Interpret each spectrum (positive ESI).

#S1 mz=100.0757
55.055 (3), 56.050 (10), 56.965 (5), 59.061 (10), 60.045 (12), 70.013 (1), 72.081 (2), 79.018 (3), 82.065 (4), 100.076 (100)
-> Fragments: 82.065 C5H8N+, 60.045 C2H6NO+, 56.050 C3H6N+. The ion is C5H10NO+. tR 3.4 min.
Possible structures for C5H11NO2 [M+H-H2O]+ (probability): 5-aminopentanoate, NCCCCC(=O)O, p=6% | Norvaline, CCCC(N)C(=O)O, p=4% | none of these, p=90%

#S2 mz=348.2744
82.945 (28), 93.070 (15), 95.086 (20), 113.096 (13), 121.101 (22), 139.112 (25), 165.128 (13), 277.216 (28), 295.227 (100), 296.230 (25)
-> Main product ions: 295.227 C18H31O3+, 277.216 C18H29O2+, 139.112 C9H15O+, 121.101 C9H13+, 95.086 C7H11+, 93.070 C7H9+. Likely formula C18H34O5 ([M+NH4]+, ion C18H38NO5+). Likely class: Fatty Acyls. tR 4.1 min.

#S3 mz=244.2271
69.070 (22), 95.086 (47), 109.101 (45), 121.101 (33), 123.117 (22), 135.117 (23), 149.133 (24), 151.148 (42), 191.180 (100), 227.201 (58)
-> Main product ions: 227.201 C14H27O2+, 191.180 C14H23+, 95.086 C7H11+. The ion is C14H30NO2+. tR 4.8 min.

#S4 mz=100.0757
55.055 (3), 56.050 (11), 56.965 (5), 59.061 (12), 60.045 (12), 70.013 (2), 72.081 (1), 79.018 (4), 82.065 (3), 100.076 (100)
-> Fragment formulas: 60.045 C2H6NO+, 56.050 C3H6N+. The ion is C5H10NO+. tR 3.7 min.
Possible structures for C5H11NO2 [M+H-H2O]+ (probability): 5-aminopentanoate, NCCCCC(=O)O, p=6% | Norvaline, CCCC(N)C(=O)O, p=4% | none of these, p=90%

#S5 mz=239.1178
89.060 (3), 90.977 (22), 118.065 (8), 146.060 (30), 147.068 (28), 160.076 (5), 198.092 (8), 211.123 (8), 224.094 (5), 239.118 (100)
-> Peaks explained: 211.123 C14H15N2+, 198.092 C13H12NO+, 160.076 C10H10NO+, 146.060 C9H8NO+, 118.065 C8H8N+. Likely formula C15H14N2O ([M+H]+, ion C15H15N2O+). tR 8.3 min.
Possible structures for C15H14N2O [M+H]+ (probability): 1-methyl-3-(pyridin-4-ylmethyl)-3H-indol-2-one, CN1C(=O)C(Cc2ccncc2)c2ccccc21, p=10% | 1-methyl-3-(pyridin-3-ylmethyl)-3H-indol-2-one, CN1C(=O)C(Cc2cccnc2)c2ccccc21, p=3% | none of these, p=87%

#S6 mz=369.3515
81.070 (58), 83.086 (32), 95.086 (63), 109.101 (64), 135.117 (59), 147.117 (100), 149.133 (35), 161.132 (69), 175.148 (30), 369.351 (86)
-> Peaks explained: 161.132 C12H17+, 147.117 C11H15+, 109.101 C8H13+, 95.086 C7H11+. The ion is C27H45+. tR 7.6 min.

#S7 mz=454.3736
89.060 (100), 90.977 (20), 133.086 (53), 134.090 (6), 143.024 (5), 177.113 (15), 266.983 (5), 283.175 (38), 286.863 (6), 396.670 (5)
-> Fragments: 133.086 C6H13O3+, 89.060 C4H9O2+. Likely formula C23H48O7 ([M+NH4]+, ion C23H52NO7+). Likely class: Organooxygen compounds. tR 5.6 min.
Possible structures for C23H48O7 [M+NH4]+ (probability): CCCCCCCCCCCOCCOCCOCCOCCOCCOCCO, p=13% | CCCCCCCCCC(C)OCCOCCOCCOCCOCCOCCO (in silico), p=11% | CCCCCCC(CCCC)OCCOCCOCCOCCOCCOCCO, p=3% | CCCCCCCCC(CC)OCCOCCOCCOCCOCCOCCO (in silico), p=3% | none of these, p=70%

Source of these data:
Mass spectrometer: Q Exactive
Sample: blank or medium control
Study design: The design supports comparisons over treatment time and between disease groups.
Title: Untargeted Metabolomics Samples UCSD
Keywords: untargeted metabolomics, LCMS
